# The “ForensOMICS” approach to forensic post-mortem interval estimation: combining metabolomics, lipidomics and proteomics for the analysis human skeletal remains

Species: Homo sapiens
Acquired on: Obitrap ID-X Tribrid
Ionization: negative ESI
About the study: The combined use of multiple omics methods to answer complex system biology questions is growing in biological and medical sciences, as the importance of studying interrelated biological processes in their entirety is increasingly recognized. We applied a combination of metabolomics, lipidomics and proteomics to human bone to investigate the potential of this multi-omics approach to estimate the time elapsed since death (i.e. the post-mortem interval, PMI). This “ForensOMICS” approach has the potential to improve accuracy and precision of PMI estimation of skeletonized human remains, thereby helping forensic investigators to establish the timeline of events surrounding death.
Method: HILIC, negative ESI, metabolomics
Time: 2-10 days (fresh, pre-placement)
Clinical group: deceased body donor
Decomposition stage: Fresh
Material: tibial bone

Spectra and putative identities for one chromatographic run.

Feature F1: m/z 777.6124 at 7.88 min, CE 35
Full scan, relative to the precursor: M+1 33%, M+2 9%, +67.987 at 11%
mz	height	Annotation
168.0422	163	C4H11NO4P-
255.2316	72	C16H31O2-
309.6653	42
618.2708	43
717.5887	999	C40H82N2O6P- (loss of C2H4O2)
731.5844	47
750.6082	44
777.6172	91	C42H86N2O8P- (precursor)
Annotation: SM 36:0;O2, C41H85N2O6P, [M+HCOO]-; sphingomyelin by its class-specific fragments. Sum composition; the individual chains are not resolved.

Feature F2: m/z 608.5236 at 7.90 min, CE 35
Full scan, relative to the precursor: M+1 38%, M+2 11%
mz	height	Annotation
237.2202	43	C16H29O-
280.2624	43	C18H34NO-
306.2785	175	C20H36NO-
308.2946	122	C20H38NO-
514.4970	48	C35H64NO- (loss of C2H6O4)
532.5056	45	C35H66NO2- (loss of C2H4O3)
562.5181	999	C36H68NO3- (loss of CH2O2)
Annotation: Composition C37H70NO5-; not identified further.

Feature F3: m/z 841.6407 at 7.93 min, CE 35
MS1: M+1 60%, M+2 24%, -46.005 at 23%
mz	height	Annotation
164.9279	42
168.0419	109	C4H11NO4P-
395.3214	50
645.1146	41
777.5435	65
781.6198	999	C45H86N2O6P- (loss of C2H4O2)
795.5596	195
Annotation: Formula only (level 4): ion C47H90N2O8P-; adduct uncertain.

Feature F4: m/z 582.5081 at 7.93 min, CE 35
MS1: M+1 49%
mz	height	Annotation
237.2215	104	C16H29O-
254.2478	41	C16H32NO-
255.2320	70	C16H31O2-
263.2364	96	C18H31O-
280.2633	190	C18H34NO-
296.2584	76	C18H34NO2-
506.4927	86	C33H64NO2- (loss of C2H4O3)
536.5031	999	C34H66NO3- (loss of CH2O2)
Annotation: Composition C35H68NO5-; not identified further. Likely class: Sphingolipids.

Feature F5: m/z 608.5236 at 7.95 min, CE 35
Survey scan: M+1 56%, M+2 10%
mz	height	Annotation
197.1881	70
237.2210	76	C16H29O-
306.2790	166	C20H36NO-
308.2948	108	C20H38NO-
347.1849	70
430.1380	77
532.5104	94	C35H66NO2- (loss of C2H4O3)
561.2155	71
562.5187	999	C36H68NO3- (loss of CH2O2)
Annotation: Composition C37H70NO5-; not identified further.

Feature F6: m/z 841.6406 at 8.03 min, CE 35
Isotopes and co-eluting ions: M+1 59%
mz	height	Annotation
119.0884	47
135.1692	49
168.0417	130	C4H11NO4P-
371.9222	61
516.9927	68
654.1116	76
705.4933	124
777.5472	163
781.6179	999	C45H86N2O6P- (loss of C2H4O2)
795.5605	393
Annotation: The ion is best explained as C47H90N2O8P-.

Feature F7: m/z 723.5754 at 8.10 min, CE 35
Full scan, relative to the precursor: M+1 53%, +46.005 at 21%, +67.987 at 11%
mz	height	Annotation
111.0817	999	C7H11O-
173.0816	155	C8H13O4-
247.1187	126	C11H19O6-
255.2337	589	C16H31O2-
485.3507	635	C27H49O7-
534.2780	112
580.8083	103
602.8311	90
723.5817	563	C43H79O8- (precursor)
Annotation: Likely formula C43H80O8 ([M-H]-, ion C43H79O8-). Likely class: Glycerolipids.

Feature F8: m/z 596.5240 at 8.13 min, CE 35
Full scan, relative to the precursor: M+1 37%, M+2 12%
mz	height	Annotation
237.2211	44	C16H29O-
251.2364	51	C17H31O-
268.2630	45	C17H34NO-
294.2789	205	C19H36NO-
520.5089	55
550.5185	999	C35H68NO3- (loss of CH2O2)
Annotation: Level 3: C35H69NO3 | [M+HCOO]- | Cer 35:1;O2 or isomer. Compound class: ceramide.

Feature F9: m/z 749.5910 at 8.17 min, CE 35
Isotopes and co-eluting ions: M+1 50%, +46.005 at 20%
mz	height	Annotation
109.0652	40	C7H9O-
111.0807	999	C7H11O-
173.0807	273	C8H13O4-
229.1065	132	C11H17O5-
247.1171	200	C11H19O6-
255.2312	551	C16H31O2-
281.2469	624	C18H33O2-
485.3457	481	C27H49O7-
511.3615	476	C29H51O7-
749.5897	890	C45H81O8- (precursor)
Annotation: Likely formula C45H82O8 ([M-H]-, ion C45H81O8-).

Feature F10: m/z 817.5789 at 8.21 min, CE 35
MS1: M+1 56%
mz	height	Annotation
111.0809	250	C7H11O-
173.0810	130	C8H13O4-
255.2315	246	C16H31O2-
279.2307	149
280.2342	185
281.2471	448
282.2508	121
749.5921	261
757.5930	433
817.5793	999	C46H82NaO10- (precursor)
Annotation: Likely formula C45H82O8 ([M-H+HCOONa]-, ion C46H82NaO10-). This ion alone may not settle the call.

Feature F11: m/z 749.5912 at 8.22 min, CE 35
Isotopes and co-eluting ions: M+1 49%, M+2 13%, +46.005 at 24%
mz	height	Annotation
111.0808	723	C7H11O-
173.0808	380	C8H13O4-
211.0963	39	C11H15O4-
229.1066	252	C11H17O5-
247.1171	216	C11H19O6-
255.2314	825	C16H31O2-
281.2469	632	C18H33O2-
485.3461	859	C27H49O7-
511.3617	439	C29H51O7-
749.5903	999	C45H81O8- (precursor)
Annotation: Likely formula C45H82O8 ([M-H]-, ion C45H81O8-).

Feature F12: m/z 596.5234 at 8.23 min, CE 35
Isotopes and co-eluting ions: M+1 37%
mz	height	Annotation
237.2213	74	C16H29O-
251.2362	81	C17H31O-
268.2618	53	C17H34NO-
294.2784	186	C19H36NO-
308.2943	52
310.2747	44	C19H36NO2-
502.4966	48	C34H64NO- (loss of C2H6O4)
550.5181	999	C35H68NO3- (loss of CH2O2)
Annotation: C35H69NO3, [M+HCOO]-: Cer 35:1;O2 or an isomer (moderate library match). Compound class: ceramide.

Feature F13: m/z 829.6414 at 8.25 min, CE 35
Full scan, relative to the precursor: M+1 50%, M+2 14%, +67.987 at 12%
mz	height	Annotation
168.0422	139	C4H11NO4P-
769.6194	999	C44H86N2O6P- (loss of C2H4O2)
Annotation: [M+HCOO]- of SM 40:2;O2, C45H89N2O6P.

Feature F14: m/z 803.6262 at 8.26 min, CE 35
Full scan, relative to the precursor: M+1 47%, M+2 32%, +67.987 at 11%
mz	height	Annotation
168.0422	140	C4H11NO4P-
743.6041	999	C42H84N2O6P- (loss of C2H4O2)
Annotation: [M+HCOO]- of SM 38:1;O2, C43H87N2O6P.

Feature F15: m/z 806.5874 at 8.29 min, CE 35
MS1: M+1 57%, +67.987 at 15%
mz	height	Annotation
168.0421	59	C4H11NO4P-
255.2315	909	C16H31O2-
283.2628	440	C18H35O2-
610.5128	59
627.5184	237	C37H71O7-
628.5211	928
746.5679	999	C41H81NO8P- (loss of C2H4O2)
746.6298	75
760.6172	540
806.5825	187	C43H85NO10P- (precursor)
Annotation: Head-group and chain ions give phosphatidylcholine: PC 16:0_18:0, C42H84NO8P, [M+HCOO]-. The spectrum gives chain length, not branching or attachment site.

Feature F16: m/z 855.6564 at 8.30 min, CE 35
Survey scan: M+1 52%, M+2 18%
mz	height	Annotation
168.0422	123	C4H11NO4P-
795.6353	999	C46H88N2O6P- (loss of C2H4O2)
Annotation: Likely formula C47H91N2O6P ([M+HCOO]-, ion C48H92N2O8P-). Likely class: Sphingolipids.

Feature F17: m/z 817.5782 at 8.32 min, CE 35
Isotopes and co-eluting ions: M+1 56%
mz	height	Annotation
111.0807	321	C7H11O-
163.8884	172
255.2314	542	C16H31O2-
281.2469	450
285.9077	209
702.4020	202
749.5917	438
751.2018	254
763.0802	232
817.5796	999	C46H82NaO10- (precursor)
Annotation: Likely formula C45H82O8 ([M-H+HCOONa]-, ion C46H82NaO10-). This ion alone may not settle the call.

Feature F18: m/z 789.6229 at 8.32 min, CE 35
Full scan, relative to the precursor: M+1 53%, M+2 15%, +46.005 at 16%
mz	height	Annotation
97.0653	48	C6H9O-
123.0807	42	C8H11O-
125.0964	895	C8H13O-
187.0965	216	C9H15O4-
243.1224	83	C12H19O5-
261.1328	148	C12H21O6-
281.2469	999	C18H33O2-
525.3773	868	C30H53O7-
789.6212	835	C48H85O8- (precursor)
Annotation: Best ion formula, uncertain: C48H85O8-.

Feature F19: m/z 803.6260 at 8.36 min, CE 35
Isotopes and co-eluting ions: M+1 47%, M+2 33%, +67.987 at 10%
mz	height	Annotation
168.0423	158	C4H11NO4P-
743.6043	999	C42H84N2O6P- (loss of C2H4O2)
Annotation: [M+HCOO]- of SM 38:1;O2, C43H87N2O6P.

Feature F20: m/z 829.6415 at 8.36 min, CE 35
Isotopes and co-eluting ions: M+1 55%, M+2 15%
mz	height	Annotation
168.0422	134	C4H11NO4P-
769.6196	999	C44H86N2O6P- (loss of C2H4O2)
Annotation: [M+HCOO]- of SM 40:2;O2, C45H89N2O6P.
